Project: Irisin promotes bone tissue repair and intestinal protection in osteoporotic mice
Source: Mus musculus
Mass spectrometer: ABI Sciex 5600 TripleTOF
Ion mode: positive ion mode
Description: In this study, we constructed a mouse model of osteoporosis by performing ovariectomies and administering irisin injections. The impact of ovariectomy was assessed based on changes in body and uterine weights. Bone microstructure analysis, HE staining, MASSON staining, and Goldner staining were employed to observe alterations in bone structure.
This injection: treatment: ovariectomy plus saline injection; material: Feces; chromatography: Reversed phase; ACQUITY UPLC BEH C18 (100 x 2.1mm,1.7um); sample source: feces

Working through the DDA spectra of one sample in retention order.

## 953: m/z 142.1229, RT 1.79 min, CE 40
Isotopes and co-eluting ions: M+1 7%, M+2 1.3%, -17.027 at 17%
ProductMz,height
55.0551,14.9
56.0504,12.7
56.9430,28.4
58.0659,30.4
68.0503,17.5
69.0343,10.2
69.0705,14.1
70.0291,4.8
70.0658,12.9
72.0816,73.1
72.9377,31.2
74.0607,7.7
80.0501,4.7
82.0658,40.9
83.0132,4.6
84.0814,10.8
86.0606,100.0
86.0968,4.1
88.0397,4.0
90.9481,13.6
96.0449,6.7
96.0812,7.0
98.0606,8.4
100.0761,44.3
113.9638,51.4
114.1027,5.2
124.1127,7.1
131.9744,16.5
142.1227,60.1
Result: Ion formula C8H16NO+; adduct and structure open. May be an in-source fragment.
Assigned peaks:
142.1227 precursor
124.1127 C8H14N+ loss of H2O
100.0761 C5H10NO+ loss of C3H6
98.0606 C5H8NO+ loss of C3H8
96.0812 C6H10N+ loss of C2H6O
86.0968 C5H12N+ loss of C3H4O
86.0606 C4H8NO+ loss of C4H8
84.0814 C5H10N+ loss of C3H6O
82.0658 C5H8N+ loss of C3H8O
80.0501 C5H6N+ loss of C3H10O
74.0607 C3H8NO+ loss of C5H8
72.0816 C4H10N+ loss of C4H6O
70.0658 C4H8N+ loss of C4H8O
70.0291 C3H4NO+ loss of C5H12
69.0705 C5H9+ loss of C3H7NO
69.0343 C4H5O+ loss of C4H11N
68.0503 C4H6N+ loss of C4H10O
58.0659 C3H8N+ loss of C5H8O
56.0504 C3H6N+ loss of C5H10O
55.0551 C4H7+ loss of C4H9NO

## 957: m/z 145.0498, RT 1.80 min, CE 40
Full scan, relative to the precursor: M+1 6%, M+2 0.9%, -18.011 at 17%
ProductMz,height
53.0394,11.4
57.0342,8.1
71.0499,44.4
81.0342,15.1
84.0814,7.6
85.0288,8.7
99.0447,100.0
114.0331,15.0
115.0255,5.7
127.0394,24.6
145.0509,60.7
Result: Ion formula C6H9O4+; adduct and structure open.
Assigned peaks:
145.0509 precursor
127.0394 C6H7O3+ loss of H2O
99.0447 C5H7O2+ loss of CH2O2
85.0288 C4H5O2+ loss of C2H4O2
81.0342 C5H5O+ loss of CH2O2 + H2O
71.0499 C4H7O+ loss of C2H2O3
57.0342 C3H5O+ loss of C3H4O3
53.0394 C4H5+ loss of C2H4O4

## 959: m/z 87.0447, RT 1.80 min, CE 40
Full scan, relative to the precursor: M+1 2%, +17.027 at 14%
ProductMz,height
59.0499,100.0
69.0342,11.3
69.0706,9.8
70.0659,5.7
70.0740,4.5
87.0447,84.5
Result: Ion formula C4H7O2+; adduct and structure open.
Assigned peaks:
87.0447 precursor
69.0342 C4H5O+ loss of H2O
59.0499 C3H7O+ loss of CO
Structure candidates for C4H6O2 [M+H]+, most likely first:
CC(=O)C(C)=O (0.14)
2-methoxycyclopropan-1-one, COC1CC1=O (0.07)
3,3-dimethyloxiran-2-one, CC1(C)OC1=O (0.07)
3-methoxyprop-1-yn-1-ol, COCC#CO (0.06)
2-ethoxyethynol, CCOC#CO (0.04)
not listed (0.62)

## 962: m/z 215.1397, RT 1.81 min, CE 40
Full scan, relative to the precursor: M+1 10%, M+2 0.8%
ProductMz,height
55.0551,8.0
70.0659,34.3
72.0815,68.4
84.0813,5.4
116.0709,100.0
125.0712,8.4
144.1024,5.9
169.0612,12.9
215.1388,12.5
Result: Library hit: Valylproline; C10H18N2O3; [M+H]+; CC(C)C(N)C(=O)N1CCCC1C(=O)O. Compound class: Organic acids and derivatives > Carboxylic acids and derivatives.
Assigned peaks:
215.1388 precursor
125.0712 C6H9N2O+ loss of C4H10O2
116.0709 C5H10NO2+ (piece *N1CCCC1C(=O)O)
84.0813 C5H10N+ loss of C5H9NO3
72.0815 C4H10N+ valine immonium
70.0659 C4H8N+ pyrrolinium (proline/pyrrolidine immonium)
55.0551 C4H7+ loss of C6H12N2O3

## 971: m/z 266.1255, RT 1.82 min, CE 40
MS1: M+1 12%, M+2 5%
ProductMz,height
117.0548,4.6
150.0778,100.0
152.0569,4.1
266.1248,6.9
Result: C11H16N5O3+; most likely C11H15N5O3 as [M+H]+. No structure assigned.
Assigned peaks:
266.1248 precursor
152.0569 C5H6N5O+ loss of C6H10O2
150.0778 C6H8N5+ loss of C5H8O3
117.0548 C5H9O3+ loss of C6H7N5
Structure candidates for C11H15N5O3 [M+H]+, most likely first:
N6-Methyl-deoxyadenosine, CNc1ncnc2c1ncn2C1CC(O)C(CO)O1 (0.22)
not listed (0.78)

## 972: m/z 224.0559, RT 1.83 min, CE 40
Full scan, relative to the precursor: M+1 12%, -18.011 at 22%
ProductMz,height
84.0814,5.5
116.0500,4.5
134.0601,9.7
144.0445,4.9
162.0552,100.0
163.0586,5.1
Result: C10H10NO5+; most likely C10H9NO5 as [M+H]+. No structure assigned.
Assigned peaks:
162.0552 C9H8NO2+ loss of CH2O3
144.0445 C9H6NO+ loss of CH4O4
134.0601 C8H8NO+ loss of C2H2O4
116.0500 C8H6N+ loss of C2H4O5
Structure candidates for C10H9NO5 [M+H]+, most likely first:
2,3-dihydro-3,5-dihydroxy-2-oxo-3-indoleacetic acid, O=C(O)CC1(O)C(=O)Nc2ccc(O)cc21 (0.40)
CC1(OC(=O)O)CC2=CC(=O)C(=O)C=C2N1 (0.05)
4,6-dihydroxy-2-oxo-1,3-dihydroquinoline-4-carboxylic acid, O=C1CC(O)(C(=O)O)c2cc(O)ccc2N1 (0.04)
not listed (0.51)

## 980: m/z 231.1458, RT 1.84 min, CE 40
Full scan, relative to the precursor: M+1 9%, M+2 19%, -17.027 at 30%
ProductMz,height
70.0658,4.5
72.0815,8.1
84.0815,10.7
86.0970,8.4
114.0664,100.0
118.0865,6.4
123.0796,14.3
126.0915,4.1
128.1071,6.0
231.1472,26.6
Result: C9H19N4O3+; most likely C9H18N4O3 as [M+H]+. No structure assigned. Class: Carboxylic acids and derivatives.
Assigned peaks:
231.1472 precursor
128.1071 C7H14NO+ loss of C2H5N3O2
126.0915 C7H12NO+ loss of C2H7N3O2
123.0796 C6H9N3+•
118.0865 C5H12NO2+ loss of C4H7N3O
114.0664 C4H8N3O+ loss of C5H11NO2
86.0970 C5H12N+ loss of C4H7N3O3
84.0815 C5H10N+ loss of C4H9N3O3
72.0815 C4H10N+ loss of C5H9N3O3
70.0658 C4H8N+ loss of C5H11N3O3
Structure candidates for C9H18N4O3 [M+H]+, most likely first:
CC(C)C(NC(=O)CN(C)C(=N)N)C(=O)O (0.30)
CC(NC(=N)N)C(=O)NC(C(=O)O)C(C)C (in silico) (0.07)
not listed (0.63)

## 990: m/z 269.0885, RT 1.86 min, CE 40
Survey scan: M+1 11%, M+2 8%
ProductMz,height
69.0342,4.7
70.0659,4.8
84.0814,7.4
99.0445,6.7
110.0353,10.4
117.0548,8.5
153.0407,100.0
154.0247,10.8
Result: C10H13N4O5+; most likely C10H12N4O5 as [M+H]+. No structure assigned. Class: Purine nucleosides.
Assigned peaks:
154.0247 C5H4N3O3+ loss of C5H9NO2
153.0407 C5H5N4O2+ loss of C5H8O3
117.0548 C5H9O3+ loss of C5H4N4O2
110.0353 C4H4N3O+ loss of C6H9NO4
99.0445 C5H7O2+ loss of C5H6N4O3
84.0814 C5H10N+ loss of C5H3N3O5
70.0659 C4H8N+ loss of C6H5N3O5
69.0342 C4H5O+
Structure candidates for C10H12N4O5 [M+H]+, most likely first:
O=c1[nH]c(=O)c2ncn(C3CC(O)C(CO)O3)c2[nH]1 (0.06)
xanthosine, O=c1nc(O)c2c(ncn2C2CC(O)C(CO)O2)[nH]1 (0.04)
not listed (0.90)

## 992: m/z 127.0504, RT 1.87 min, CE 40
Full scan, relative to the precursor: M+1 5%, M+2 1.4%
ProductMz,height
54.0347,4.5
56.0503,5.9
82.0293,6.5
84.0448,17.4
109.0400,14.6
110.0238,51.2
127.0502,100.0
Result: [M+H]+ of Thymine (C5H6N2O2); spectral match. Cc1cnc(O)nc1O. Class: Organoheterocyclic compounds / Diazines.
Assigned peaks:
127.0502 precursor
110.0238 C5H4NO2+ loss of NH3
109.0400 C5H5N2O+ loss of H2O
84.0448 C4H6NO+ loss of HNCO
82.0293 C4H4NO+ loss of CH3NO
56.0503 C3H6N+ loss of C2HNO2
54.0347 C3H4N+ loss of C2H3NO2

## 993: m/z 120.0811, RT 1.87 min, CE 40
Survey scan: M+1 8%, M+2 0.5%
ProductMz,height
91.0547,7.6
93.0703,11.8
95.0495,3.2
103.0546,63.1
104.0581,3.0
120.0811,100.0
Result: Ion formula C8H10N+; adduct and structure open. May be an in-source fragment.
Assigned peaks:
120.0811 precursor
103.0546 C8H7+ loss of NH3
93.0703 C7H9+ loss of HCN
91.0547 C7H7+ loss of CH3N

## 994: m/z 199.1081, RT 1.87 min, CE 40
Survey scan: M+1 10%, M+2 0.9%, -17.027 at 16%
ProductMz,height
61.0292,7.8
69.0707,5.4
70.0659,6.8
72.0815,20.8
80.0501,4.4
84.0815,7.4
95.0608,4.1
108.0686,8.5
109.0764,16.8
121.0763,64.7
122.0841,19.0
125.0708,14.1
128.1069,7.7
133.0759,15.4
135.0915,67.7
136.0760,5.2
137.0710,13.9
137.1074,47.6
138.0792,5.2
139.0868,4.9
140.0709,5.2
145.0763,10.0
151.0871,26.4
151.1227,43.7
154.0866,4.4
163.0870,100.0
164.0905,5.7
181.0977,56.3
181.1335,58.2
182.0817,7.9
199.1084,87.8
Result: Ion formula C9H15N2O3+; adduct and structure open.
Assigned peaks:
199.1084 precursor
182.0817 C9H12NO3+ loss of NH3
181.0977 C9H13N2O2+ loss of H2O
163.0870 C9H11N2O+ loss of 2 H2O
154.0866 C8H12NO2+ loss of CH3NO
151.0871 C8H11N2O+ loss of CH4O2
145.0763 C9H9N2+ loss of 3 H2O
140.0709 C7H10NO2+ loss of C2H5NO
139.0868 C7H11N2O+ loss of C2H4O2
137.1074 C8H13N2+ loss of CH2O3
137.0710 C7H9N2O+ loss of C2H6O2
136.0760 C8H10NO+ loss of CH5NO2
135.0915 C8H11N2+ loss of CH2O2 + H2O
133.0759 C8H9N2+ loss of CH6O3
128.1069 C7H14NO+ loss of C2HNO2
125.0708 C6H9N2O+ loss of C3H6O2
122.0841 C7H10N2+•
121.0763 C7H9N2+ loss of C2H6O3
109.0764 C6H9N2+ loss of C3H6O3
95.0608 C5H7N2+ loss of C4H8O3
84.0815 C5H10N+ loss of C4H5NO3
80.0501 C5H6N+ loss of C4H9NO3
72.0815 C4H10N+ loss of C5H5NO3
70.0659 C4H8N+ loss of C5H7NO3
69.0707 C5H9+ loss of C4H6N2O3
61.0292 C2H5O2+ loss of C7H10N2O

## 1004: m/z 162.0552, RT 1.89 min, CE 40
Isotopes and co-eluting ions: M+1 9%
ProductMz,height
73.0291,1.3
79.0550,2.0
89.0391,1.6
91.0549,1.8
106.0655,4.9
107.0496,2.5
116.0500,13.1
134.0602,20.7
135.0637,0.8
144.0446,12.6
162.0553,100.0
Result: Ion formula C9H8NO2+; adduct and structure open. Class: Quinolines and derivatives.
Assigned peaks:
162.0553 precursor
144.0446 C9H6NO+ loss of H2O
134.0602 C8H8NO+ loss of CO
116.0500 C8H6N+ loss of CH2O2
107.0496 C7H7O+ loss of C2HNO
106.0655 C7H8N+ loss of C2O2
91.0549 C7H7+ loss of C2HNO2
89.0391 C7H5+ loss of C2H3NO2
79.0550 C6H7+ loss of C3HNO2
73.0291 C3H5O2+ loss of C6H3N
